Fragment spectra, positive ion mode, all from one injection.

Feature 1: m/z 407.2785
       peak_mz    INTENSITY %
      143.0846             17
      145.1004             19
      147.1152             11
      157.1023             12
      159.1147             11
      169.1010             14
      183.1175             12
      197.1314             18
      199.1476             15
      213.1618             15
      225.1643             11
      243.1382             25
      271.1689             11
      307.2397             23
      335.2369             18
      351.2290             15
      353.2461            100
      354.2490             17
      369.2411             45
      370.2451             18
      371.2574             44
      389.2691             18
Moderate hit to 3-alpha-7-beta-12-keto, CC(CCC(=O)O)C1CCC2C3C(O)CC4CC(O)CCC4(C)C3CC(=O)C12C; C24H38O5 as [M+H]+. The formula is firmer than the structure. Elutes at 3.1 min.
Fragment ions: 143.0846 C11H11+; 145.1004 C11H13+; 169.1010 C13H13+; 183.1175 C14H15+; 197.1314 C15H17+; 199.1476 C15H19+; 213.1618 C16H21+ (loss of C8H18O5); 307.2397 C23H31+ (loss of CH8O5); 335.2369 C24H31O+ (loss of H8O4); 353.2461 C24H33O2+ (loss of 3 H2O); 371.2574 C24H35O3+ (loss of 2 H2O); 389.2691 C24H37O4+ (loss of H2O)

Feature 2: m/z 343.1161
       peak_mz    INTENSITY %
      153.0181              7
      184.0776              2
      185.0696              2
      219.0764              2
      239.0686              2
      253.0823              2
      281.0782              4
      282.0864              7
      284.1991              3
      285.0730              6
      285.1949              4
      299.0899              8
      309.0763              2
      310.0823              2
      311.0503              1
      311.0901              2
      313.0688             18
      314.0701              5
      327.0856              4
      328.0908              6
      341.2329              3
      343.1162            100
Formula C19H18O6, ion [M+H]+. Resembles Scutellarein tetramethyl ether (COc1ccc(-c2cc(=O)c3c(OC)c(OC)c(OC)cc3o2)cc1) but not peak for peak; possibly an isomer. Compound class: Flavonoids. Elutes at 3.4 min.
Fragment ions: 153.0181 C7H5O4+ (loss of C12H14O2); 239.0686 C15H11O3+ (loss of C4H8O3); 281.0782 C17H13O4+ (loss of C2H6O2); 282.0864 C17H14O4+•; 299.0899 C17H15O5+ (loss of C2H4O); 309.0763 C18H13O5+ (loss of CH6O); 310.0823 C18H14O5+•; 311.0901 C18H15O5+ (loss of CH4O); 313.0688 C17H13O6+ (loss of C2H6); 327.0856 C18H15O6+ (loss of CH4); 343.1162 precursor

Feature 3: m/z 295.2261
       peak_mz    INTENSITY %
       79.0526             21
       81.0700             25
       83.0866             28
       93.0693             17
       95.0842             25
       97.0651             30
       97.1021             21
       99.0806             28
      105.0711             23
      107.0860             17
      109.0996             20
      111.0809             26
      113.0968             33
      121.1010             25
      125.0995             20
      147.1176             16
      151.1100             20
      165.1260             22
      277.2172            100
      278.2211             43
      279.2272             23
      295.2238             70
Ion formula C18H31O3+; adduct and structure open. Confidence 1.00. Elutes at 3.7 min.
Fragment ions: 81.0700 C6H9+; 93.0693 C7H9+; 95.0842 C7H11+; 97.0651 C6H9O+ (loss of C12H22O2); 97.1021 C7H13+ (loss of C11H18O3); 99.0806 C6H11O+ (loss of C12H20O2); 107.0860 C8H11+ (loss of C10H20O3); 111.0809 C7H11O+ (loss of C11H20O2); 113.0968 C7H13O+ (loss of C11H18O2); 121.1010 C9H13+ (loss of C9H18O3); 147.1176 C11H15+ (loss of C7H16O3); 165.1260 C11H17O+ (loss of C7H14O2); 277.2172 C18H29O2+ (loss of H2O); 295.2238 precursor

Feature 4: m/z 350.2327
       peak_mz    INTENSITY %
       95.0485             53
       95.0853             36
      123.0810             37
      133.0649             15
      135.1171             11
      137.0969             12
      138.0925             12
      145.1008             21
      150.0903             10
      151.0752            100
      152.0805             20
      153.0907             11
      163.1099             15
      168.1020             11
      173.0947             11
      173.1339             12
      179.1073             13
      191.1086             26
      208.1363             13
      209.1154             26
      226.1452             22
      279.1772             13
Ion formula C20H32NO4+; adduct and structure open. Confidence 1.00. Elutes at 3.3 min.
Fragment ions: 95.0485 C6H7O+; 95.0853 C7H11+; 123.0810 C8H11O+; 133.0649 C9H9O+; 135.1171 C10H15+; 137.0969 C9H13O+; 145.1008 C11H13+; 150.0903 C9H12NO+; 151.0752 C9H11O2+ (loss of C11H21NO2); 153.0907 C9H13O2+ (loss of C11H19NO2); 168.1020 C9H14NO2+ (loss of C11H18O2); 173.0947 C12H13O+ (loss of C8H19NO3); 179.1073 C11H15O2+ (loss of C9H17NO2); 209.1154 C12H17O3+ (loss of C8H15NO)

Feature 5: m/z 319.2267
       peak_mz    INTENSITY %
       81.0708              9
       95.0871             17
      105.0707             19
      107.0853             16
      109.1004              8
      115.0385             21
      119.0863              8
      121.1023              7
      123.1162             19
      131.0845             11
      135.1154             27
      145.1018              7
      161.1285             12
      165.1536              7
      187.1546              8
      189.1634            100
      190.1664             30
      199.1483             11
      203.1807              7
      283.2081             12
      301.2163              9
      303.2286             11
Ion formula C20H31O3+; adduct and structure open. Confidence 1.00. Elutes at 3.6 min.
Fragment ions: 81.0708 C6H9+; 105.0707 C8H9+; 107.0853 C8H11+; 109.1004 C8H13+; 115.0385 C5H7O3+; 119.0863 C9H11+; 123.1162 C9H15+ (loss of C11H16O3); 131.0845 C10H11+ (loss of C10H20O3); 135.1154 C10H15+ (loss of C10H16O3); 145.1018 C11H13+ (loss of C9H18O3); 189.1634 C14H21+ (loss of C6H10O3); 199.1483 C15H19+ (loss of C5H12O3); 301.2163 C20H29O2+ (loss of H2O)

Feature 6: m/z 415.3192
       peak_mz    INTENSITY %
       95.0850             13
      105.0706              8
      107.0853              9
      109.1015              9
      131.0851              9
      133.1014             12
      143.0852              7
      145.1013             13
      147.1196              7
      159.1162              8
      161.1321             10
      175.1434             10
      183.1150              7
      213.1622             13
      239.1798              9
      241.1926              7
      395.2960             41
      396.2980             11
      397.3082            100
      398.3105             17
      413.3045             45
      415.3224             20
Ion formula C27H43O3+; adduct and structure open. Class: Steroids and steroid derivatives. Confidence 1.00. Elutes at 3.8 min.
Fragment ions: 95.0850 C7H11+; 105.0706 C8H9+; 107.0853 C8H11+; 109.1015 C8H13+; 131.0851 C10H11+; 133.1014 C10H13+; 143.0852 C11H11+; 145.1013 C11H13+; 159.1162 C12H15+; 161.1321 C12H17+; 213.1622 C16H21+; 239.1798 C18H23+ (loss of C9H20O3); 397.3082 C27H41O2+ (loss of H2O); 415.3224 precursor

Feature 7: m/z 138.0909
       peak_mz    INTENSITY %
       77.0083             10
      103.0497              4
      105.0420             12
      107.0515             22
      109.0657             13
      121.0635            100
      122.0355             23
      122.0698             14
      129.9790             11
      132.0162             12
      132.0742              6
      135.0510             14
Ion formula C8H12NO+; adduct and structure open. Confidence 0.94. Elutes at 0.7 min.
Fragment ions: 109.0657 C7H9O+ (loss of CH3N); 121.0635 C8H9O+ (loss of NH3)

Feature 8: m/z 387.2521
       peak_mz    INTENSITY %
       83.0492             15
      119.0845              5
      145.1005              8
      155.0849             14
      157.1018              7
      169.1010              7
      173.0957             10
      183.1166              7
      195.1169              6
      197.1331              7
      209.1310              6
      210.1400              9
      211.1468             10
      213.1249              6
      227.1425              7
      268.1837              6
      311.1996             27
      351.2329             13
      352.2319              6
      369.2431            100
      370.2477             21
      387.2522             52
Ion formula C24H35O4+; adduct and structure open. Confidence 1.00. Elutes at 3.4 min.
Fragment ions: 83.0492 C5H7O+; 119.0845 C9H11+; 145.1005 C11H13+; 155.0849 C12H11+; 157.1018 C12H13+; 169.1010 C13H13+; 173.0957 C12H13O+; 183.1166 C14H15+; 195.1169 C15H15+ (loss of C9H20O4); 197.1331 C15H17+ (loss of C9H18O4); 209.1310 C16H17+ (loss of C8H18O4); 211.1468 C16H19+ (loss of C8H16O4); 227.1425 C16H19O+ (loss of C8H16O3); 311.1996 C21H27O2+ (loss of C3H8O2); 351.2329 C24H31O2+ (loss of 2 H2O); 369.2431 C24H33O3+ (loss of H2O); 387.2522 precursor

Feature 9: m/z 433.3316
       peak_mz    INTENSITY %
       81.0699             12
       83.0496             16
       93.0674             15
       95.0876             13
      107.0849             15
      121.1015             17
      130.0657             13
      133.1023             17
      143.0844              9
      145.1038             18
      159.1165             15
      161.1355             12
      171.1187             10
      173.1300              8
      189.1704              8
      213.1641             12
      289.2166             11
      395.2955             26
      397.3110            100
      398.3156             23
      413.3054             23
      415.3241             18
Ion formula C27H45O4+; adduct and structure open. Class: Steroids and steroid derivatives. Confidence 0.99. Elutes at 3.8 min.
Fragment ions: 81.0699 C6H9+; 83.0496 C5H7O+; 107.0849 C8H11+; 121.1015 C9H13+; 143.0844 C11H11+; 159.1165 C12H15+; 213.1641 C16H21+; 289.2166 C19H29O2+ (loss of C8H16O2); 397.3110 C27H41O2+ (loss of 2 H2O)

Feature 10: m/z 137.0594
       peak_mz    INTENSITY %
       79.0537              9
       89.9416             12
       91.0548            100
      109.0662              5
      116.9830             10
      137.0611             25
Likely formula C8H8O2 ([M+H]+, ion C8H9O2+). Confidence 0.92. Elutes at 1.6 min.
Fragment ions: 79.0537 C6H7+ (loss of C2H2O2); 91.0548 C7H7+ (loss of CH2O2)
Possible structures for C8H8O2 [M+H]+ (probability): 0.27 Phenylacetic acid, O=C(O)Cc1ccccc1; 0.03 Anisaldehyde, COc1ccc(C=O)cc1; 0.70 something else

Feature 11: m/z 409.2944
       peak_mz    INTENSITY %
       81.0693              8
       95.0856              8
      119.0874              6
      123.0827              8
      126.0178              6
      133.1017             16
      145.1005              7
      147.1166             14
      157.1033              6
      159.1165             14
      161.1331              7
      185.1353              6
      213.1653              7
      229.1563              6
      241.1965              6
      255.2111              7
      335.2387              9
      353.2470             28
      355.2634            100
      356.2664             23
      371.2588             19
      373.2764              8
[M+H]+ of C24H40O5: cholic acid, CC(CCC(=O)O)C1CCC2C3C(O)CC4CC(O)CCC4(C)C3CC(O)C12C, or an isomer much like it. Confidence 0.93. Elutes at 3.3 min.
Fragment ions: 81.0693 C6H9+; 95.0856 C7H11+; 133.1017 C10H13+; 145.1005 C11H13+; 147.1166 C11H15+; 159.1165 C12H15+; 161.1331 C12H17+; 355.2634 C24H35O2+ (loss of 3 H2O)
Possible structures for C24H40O5 [M+H]+ (probability): 0.25 cholic acid, CC(CCC(=O)O)C1CCC2C3C(O)CC4CC(O)CCC4(C)C3CC(O)C12C; 0.07 avicholic acid, CC(CCC(=O)O)C1C(O)CC2C3C(O)CC4CC(O)CCC4(C)C3CCC21C; 0.07 1,3,12-Trihydroxycholan-24-oic acid, CC(CCC(=O)O)C1CCC2C3CCC4CC(O)CC(O)C4(C)C3CC(O)C12C; 0.07 Muricholic acid, CC(CCC(=O)O)C1CCC2C3C(O)C(O)C4CC(O)CCC4(C)C3CCC12C; 0.07 Cygnocholic acid, CC(CCC(=O)O)C1CC(O)C2C3C(O)CC4CC(O)CCC4(C)C3CCC12C; 0.47 something else

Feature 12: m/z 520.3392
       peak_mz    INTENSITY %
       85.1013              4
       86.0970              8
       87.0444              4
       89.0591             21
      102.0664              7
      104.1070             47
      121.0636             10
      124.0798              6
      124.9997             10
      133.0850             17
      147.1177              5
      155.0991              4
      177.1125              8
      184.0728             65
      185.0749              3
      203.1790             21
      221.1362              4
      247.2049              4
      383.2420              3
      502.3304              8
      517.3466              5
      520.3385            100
LPC 18:2, C26H50NO7P, [M+H]+; lysophosphatidylcholine by its class-specific fragments. The chain is known only by its carbons and double bonds. Elutes at 4.2 min.
Fragment ions: 85.1013 C6H13+; 86.0970 C5H12N+; 87.0444 C4H7O2+; 104.1070 C5H14NO+; 121.0636 C8H9O+; 124.9997 C2H6O4P+; 184.0728 C5H15NO4P+; 203.1790 C15H23+; 247.2049 C17H27O+; 502.3304 C26H49NO6P+ (loss of H2O); 520.3385 precursor

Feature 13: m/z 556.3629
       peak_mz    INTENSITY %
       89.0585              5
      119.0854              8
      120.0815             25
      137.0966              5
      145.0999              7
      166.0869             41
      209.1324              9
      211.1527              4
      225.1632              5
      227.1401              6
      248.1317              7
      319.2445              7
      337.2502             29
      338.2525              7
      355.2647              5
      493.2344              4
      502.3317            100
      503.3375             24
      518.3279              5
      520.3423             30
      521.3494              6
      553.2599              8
Formula C33H49NO6, ion [M+H]+. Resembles Phe-CA (CC(CCC(=O)NC(Cc1ccccc1)C(=O)O)C1CCC2C3C(O)CC4CC(O)CCC4(C)C3CC(O)C12C) but not peak for peak; possibly an isomer. Ambiguous: Phe-gMCA (CC(CCC(=O)NC(Cc1ccccc1)C(=O)O)C1CCC2C3C(O)C(O)C4CC(O)CCC4(C)C3CCC12C) fits too. Elutes at 3.4 min.
Fragment ions: 119.0854 C9H11+; 120.0815 C8H10N+; 145.0999 C11H13+; 166.0869 C9H12NO2+; 209.1324 C16H17+; 225.1632 C17H21+; 337.2502 C24H33O+; 355.2647 C24H35O2+; 502.3317 C33H44NO3+ (loss of 3 H2O); 520.3423 C33H46NO4+ (loss of 2 H2O)

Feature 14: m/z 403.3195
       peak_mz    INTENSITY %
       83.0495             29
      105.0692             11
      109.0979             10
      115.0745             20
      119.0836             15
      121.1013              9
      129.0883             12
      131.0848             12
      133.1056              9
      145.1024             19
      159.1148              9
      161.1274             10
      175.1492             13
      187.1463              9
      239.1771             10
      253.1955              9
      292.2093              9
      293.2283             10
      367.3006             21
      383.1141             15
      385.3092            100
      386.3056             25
Ion formula C26H43O3+; adduct and structure open. Confidence 0.99. Elutes at 3.2 min.
Fragment ions: 83.0495 C5H7O+; 105.0692 C8H9+; 115.0745 C6H11O2+; 121.1013 C9H13+; 131.0848 C10H11+; 367.3006 C26H39O+ (loss of 2 H2O); 385.3092 C26H41O2+ (loss of H2O)

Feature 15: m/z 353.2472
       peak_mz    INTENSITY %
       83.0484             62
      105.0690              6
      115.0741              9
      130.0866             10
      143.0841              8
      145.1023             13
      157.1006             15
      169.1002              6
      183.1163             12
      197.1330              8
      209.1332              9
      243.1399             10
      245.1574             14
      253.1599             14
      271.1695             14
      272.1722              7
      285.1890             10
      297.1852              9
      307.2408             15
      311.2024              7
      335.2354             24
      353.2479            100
Ion formula C24H33O2+; adduct and structure open. Confidence 0.99. Elutes at 3.0 min.
Fragment ions: 83.0484 C5H7O+; 105.0690 C8H9+; 115.0741 C6H11O2+; 143.0841 C11H11+; 157.1006 C12H13+ (loss of C12H20O2); 169.1002 C13H13+ (loss of C11H20O2); 183.1163 C14H15+ (loss of C10H18O2); 197.1330 C15H17+ (loss of C9H16O2); 209.1332 C16H17+ (loss of C8H16O2); 253.1599 C18H21O+ (loss of C6H12O); 271.1695 C18H23O2+ (loss of C6H10); 297.1852 C20H25O2+ (loss of C4H8); 307.2408 C23H31+ (loss of CH2O2); 335.2354 C24H31O+ (loss of H2O); 353.2479 precursor

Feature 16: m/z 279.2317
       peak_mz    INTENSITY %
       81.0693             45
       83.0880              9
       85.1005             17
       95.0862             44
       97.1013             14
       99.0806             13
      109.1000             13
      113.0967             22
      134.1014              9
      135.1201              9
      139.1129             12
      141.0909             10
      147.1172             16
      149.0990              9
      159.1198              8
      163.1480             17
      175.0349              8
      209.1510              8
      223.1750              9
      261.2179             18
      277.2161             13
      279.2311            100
Ion formula C18H31O2+; adduct and structure open. Confidence 1.00. Elutes at 3.7 min.
Fragment ions: 81.0693 C6H9+ (loss of C12H22O2); 85.1005 C6H13+ (loss of C12H18O2); 95.0862 C7H11+ (loss of C11H20O2); 97.1013 C7H13+ (loss of C11H18O2); 99.0806 C6H11O+ (loss of C12H20O); 109.1000 C8H13+ (loss of C10H18O2); 113.0967 C7H13O+ (loss of C11H18O); 141.0909 C8H13O2+ (loss of C10H18); 147.1172 C11H15+ (loss of C7H16O2); 163.1480 C12H19+ (loss of C6H12O2); 279.2311 precursor

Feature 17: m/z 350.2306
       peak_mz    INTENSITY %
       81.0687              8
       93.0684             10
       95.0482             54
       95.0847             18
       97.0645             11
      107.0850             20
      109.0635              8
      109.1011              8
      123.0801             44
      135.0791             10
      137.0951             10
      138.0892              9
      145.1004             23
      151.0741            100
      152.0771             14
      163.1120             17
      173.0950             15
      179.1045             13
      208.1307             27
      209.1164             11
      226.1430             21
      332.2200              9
Ion formula C20H32NO4+; adduct and structure open. Confidence 1.00. Elutes at 2.7 min.
Fragment ions: 81.0687 C6H9+; 95.0482 C6H7O+; 95.0847 C7H11+; 97.0645 C6H9O+; 107.0850 C8H11+; 109.0635 C7H9O+; 109.1011 C8H13+; 123.0801 C8H11O+; 135.0791 C9H11O+; 137.0951 C9H13O+; 145.1004 C11H13+; 151.0741 C9H11O2+ (loss of C11H21NO2); 163.1120 C11H15O+ (loss of C9H17NO3); 173.0950 C12H13O+ (loss of C8H19NO3); 209.1164 C12H17O3+ (loss of C8H15NO); 226.1430 C12H20NO3+ (loss of C8H12O); 332.2200 C20H30NO3+ (loss of H2O)

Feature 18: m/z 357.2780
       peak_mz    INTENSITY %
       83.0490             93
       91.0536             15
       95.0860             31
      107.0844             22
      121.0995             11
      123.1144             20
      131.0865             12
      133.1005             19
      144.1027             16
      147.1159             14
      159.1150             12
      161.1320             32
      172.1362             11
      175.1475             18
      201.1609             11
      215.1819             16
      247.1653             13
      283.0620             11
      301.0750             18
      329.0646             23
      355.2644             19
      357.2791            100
Ion formula C24H37O2+; adduct and structure open. Class: Steroids and steroid derivatives. Confidence 0.98. Elutes at 3.0 min.
Fragment ions: 83.0490 C5H7O+; 91.0536 C7H7+; 95.0860 C7H11+; 107.0844 C8H11+; 133.1005 C10H13+; 147.1159 C11H15+; 161.1320 C12H17+ (loss of C12H20O2); 175.1475 C13H19+ (loss of C11H18O2); 357.2791 precursor

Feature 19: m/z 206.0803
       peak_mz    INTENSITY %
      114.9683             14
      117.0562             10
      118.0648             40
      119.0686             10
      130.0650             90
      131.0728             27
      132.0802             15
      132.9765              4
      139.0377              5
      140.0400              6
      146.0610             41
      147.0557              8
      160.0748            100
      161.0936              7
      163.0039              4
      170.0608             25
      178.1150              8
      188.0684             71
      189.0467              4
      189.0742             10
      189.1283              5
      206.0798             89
C11H11NO3, seen as [M+H]+. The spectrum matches Indolelactic acid, C(=O)(O)C(O)Cc1c[nH]c2ccccc12 (MSI level 2). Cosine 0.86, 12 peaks. Elutes at 2.2 min.
Fragment ions: 118.0648 C8H8N+ (loss of C3H4O3); 130.0650 C9H8N+ indolylmethyl (quinolinium); 131.0728 C9H9N+•; 132.0802 C9H10N+ (loss of C2H2O3); 160.0748 C10H10NO+ (loss of CH2O2); 170.0608 C11H8NO+ (loss of 2 H2O); 206.0798 precursor

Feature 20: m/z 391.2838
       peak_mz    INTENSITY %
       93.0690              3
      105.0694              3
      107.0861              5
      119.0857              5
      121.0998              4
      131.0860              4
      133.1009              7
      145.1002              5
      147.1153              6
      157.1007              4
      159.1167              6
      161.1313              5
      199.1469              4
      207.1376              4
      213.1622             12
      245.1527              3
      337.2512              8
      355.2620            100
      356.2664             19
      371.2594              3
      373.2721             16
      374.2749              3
Neutral formula C24H40O5 ([M+H-H2O]+); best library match cholic acid, SMILES CC(CCC(=O)O)C1CCC2C3C(O)CC4CC(O)CCC4(C)C3CC(O)C12C. Could also be CC(CCC(=O)O)C1CCC2(O)C3C(O)CC4CC(O)CCC4(C)C3CCC12C. Class: Steroids and steroid derivatives. Elutes at 3.2 min.
Fragment ions: 93.0690 C7H9+; 105.0694 C8H9+; 107.0861 C8H11+; 119.0857 C9H11+; 121.0998 C9H13+; 131.0860 C10H11+; 133.1009 C10H13+; 145.1002 C11H13+; 157.1007 C12H13+; 159.1167 C12H15+; 161.1313 C12H17+; 199.1469 C15H19+ (loss of C9H20O4); 207.1376 C13H19O2+ (loss of C11H20O2); 213.1622 C16H21+ (loss of C8H18O4); 245.1527 C16H21O2+ (loss of C8H18O2); 337.2512 C24H33O+ (loss of 3 H2O); 355.2620 C24H35O2+ (loss of 2 H2O); 373.2721 C24H37O3+ (loss of H2O)

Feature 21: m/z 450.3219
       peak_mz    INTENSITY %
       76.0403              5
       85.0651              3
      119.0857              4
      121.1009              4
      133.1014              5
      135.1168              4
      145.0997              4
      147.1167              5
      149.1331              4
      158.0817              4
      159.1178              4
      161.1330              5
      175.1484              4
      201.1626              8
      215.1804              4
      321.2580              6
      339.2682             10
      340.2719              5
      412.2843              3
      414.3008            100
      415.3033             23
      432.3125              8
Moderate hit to Glycoursodeoxycholic acid, C12(C)CCC(O)CC1CC(O)C1C2CCC2(C)C(C(C)CCC(=O)NCC(=O)O)CCC12; C26H43NO5 as [M+H]+. The formula is firmer than the structure. The spectrum does not separate it from glycodeoxycholic acid (CC(CCC(=O)NCC(=O)O)C1CCC2C3CCC4CC(O)CCC4(C)C3CC(O)C12C). Elutes at 3.3 min.
Fragment ions: 85.0651 C5H9O+; 119.0857 C9H11+; 121.1009 C9H13+; 133.1014 C10H13+; 135.1168 C10H15+; 145.0997 C11H13+; 147.1167 C11H15+; 149.1331 C11H17+; 158.0817 C7H12NO3+; 161.1330 C12H17+; 175.1484 C13H19+; 201.1626 C15H21+; 215.1804 C16H23+; 321.2580 C24H33+ (loss of C2H11NO5); 339.2682 C24H35O+ (loss of C2H9NO4); 414.3008 C26H40NO3+ (loss of 2 H2O); 432.3125 C26H42NO4+ (loss of H2O)

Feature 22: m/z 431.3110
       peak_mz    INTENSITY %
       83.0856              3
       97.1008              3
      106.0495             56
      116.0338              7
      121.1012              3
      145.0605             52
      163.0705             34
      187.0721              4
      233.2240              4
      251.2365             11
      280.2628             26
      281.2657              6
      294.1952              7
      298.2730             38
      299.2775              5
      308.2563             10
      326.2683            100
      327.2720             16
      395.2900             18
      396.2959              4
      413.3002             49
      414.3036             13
Likely formula C22H42N2O6 ([M+H]+, ion C22H43N2O6+). Class: Carboxylic acids and derivatives. Confidence 1.00. Elutes at 4.2 min.
Fragment ions: 106.0495 C3H8NO3+; 116.0338 C4H6NO3+; 145.0605 C5H9N2O3+; 163.0705 C5H11N2O4+; 187.0721 C7H11N2O4+; 251.2365 C17H31O+ (loss of C5H12N2O5); 280.2628 C18H34NO+ (loss of C4H9NO5); 298.2730 C18H36NO2+ (loss of C4H7NO4); 308.2563 C19H34NO2+ (loss of C3H9NO4); 326.2683 C19H36NO3+ (loss of C3H7NO3); 395.2900 C22H39N2O4+ (loss of 2 H2O); 413.3002 C22H41N2O5+ (loss of H2O)
Possible structures for C22H42N2O6 [M+H]+ (probability): 0.46 N-3-hydroxy-13-methyl-hexadecanoyl glycyl-serine, CC(C)CCCCCCCCCCCC(O)CC(=O)NCC(=O)NC(CO)C(=O)O; 0.04 CCCCCCCCCCCCCCC(O)CC(=O)NCC(=O)NC(CO)C(=O)O (in silico); 0.50 something else

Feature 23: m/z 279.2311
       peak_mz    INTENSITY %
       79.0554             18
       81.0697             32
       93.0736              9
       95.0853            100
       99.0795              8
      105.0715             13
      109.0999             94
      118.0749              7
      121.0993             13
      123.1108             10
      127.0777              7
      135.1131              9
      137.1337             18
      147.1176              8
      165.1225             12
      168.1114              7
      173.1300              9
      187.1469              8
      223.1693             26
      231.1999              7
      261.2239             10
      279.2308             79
Ion formula C18H31O2+; adduct and structure open. May be an in-source fragment. Confidence 1.00. Elutes at 4.2 min.
Fragment ions: 81.0697 C6H9+ (loss of C12H22O2); 95.0853 C7H11+ (loss of C11H20O2); 99.0795 C6H11O+ (loss of C12H20O); 109.0999 C8H13+ (loss of C10H18O2); 147.1176 C11H15+ (loss of C7H16O2); 223.1693 C14H23O2+ (loss of C4H8); 279.2308 precursor

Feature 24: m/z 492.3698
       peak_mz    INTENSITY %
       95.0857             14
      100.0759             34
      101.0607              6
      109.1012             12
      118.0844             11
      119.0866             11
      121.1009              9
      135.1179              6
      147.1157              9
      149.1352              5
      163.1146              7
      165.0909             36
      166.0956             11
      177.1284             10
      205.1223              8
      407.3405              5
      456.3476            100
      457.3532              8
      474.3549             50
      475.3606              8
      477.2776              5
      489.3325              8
Likely formula C29H49NO5 ([M+H]+, ion C29H50NO5+). Class: Steroids and steroid derivatives. Confidence 0.92. Elutes at 3.4 min.
Fragment ions: 95.0857 C7H11+; 100.0759 C5H10NO+; 109.1012 C8H13+; 121.1009 C9H13+; 147.1157 C11H15+; 165.0909 C10H13O2+; 205.1223 C13H17O2+; 456.3476 C29H46NO3+ (loss of 2 H2O); 474.3549 C29H48NO4+ (loss of H2O)

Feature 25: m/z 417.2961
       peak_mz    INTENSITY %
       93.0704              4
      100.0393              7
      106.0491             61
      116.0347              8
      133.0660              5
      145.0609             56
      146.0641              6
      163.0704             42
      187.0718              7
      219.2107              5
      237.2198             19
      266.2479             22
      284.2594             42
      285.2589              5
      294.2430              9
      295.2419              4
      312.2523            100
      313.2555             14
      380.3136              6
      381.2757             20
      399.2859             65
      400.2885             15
Likely formula C21H40N2O6 ([M+H]+, ion C21H41N2O6+). Class: Carboxylic acids and derivatives. Confidence 0.98. Elutes at 4.0 min.
Fragment ions: 100.0393 C4H6NO2+; 106.0491 C3H8NO3+; 116.0347 C4H6NO3+; 145.0609 C5H9N2O3+; 163.0704 C5H11N2O4+; 187.0718 C7H11N2O4+; 219.2107 C16H27+ (loss of C5H14N2O6); 237.2198 C16H29O+ (loss of C5H12N2O5); 266.2479 C17H32NO+ (loss of C4H9NO5); 284.2594 C17H34NO2+ (loss of C4H7NO4); 294.2430 C18H32NO2+ (loss of C3H9NO4); 312.2523 C18H34NO3+ (loss of C3H7NO3); 381.2757 C21H37N2O4+ (loss of 2 H2O); 399.2859 C21H39N2O5+ (loss of H2O)
Possible structures for C21H40N2O6 [M+H]+ (probability): 0.20 CCCCCCCCCCCCCC(O)CC(=O)NCC(=O)NC(CO)C(=O)O (in silico); 0.04 CC(C)CCCCCCCCCCC(O)CC(=O)NCC(=O)NC(CO)C(=O)O (in silico); 0.76 something else

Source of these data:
Source: Homo sapiens
MS platform: maXis
Extract: 90% ethanol
Material: feces (swab extract)
Data set: AMG 500 09202016
Tags: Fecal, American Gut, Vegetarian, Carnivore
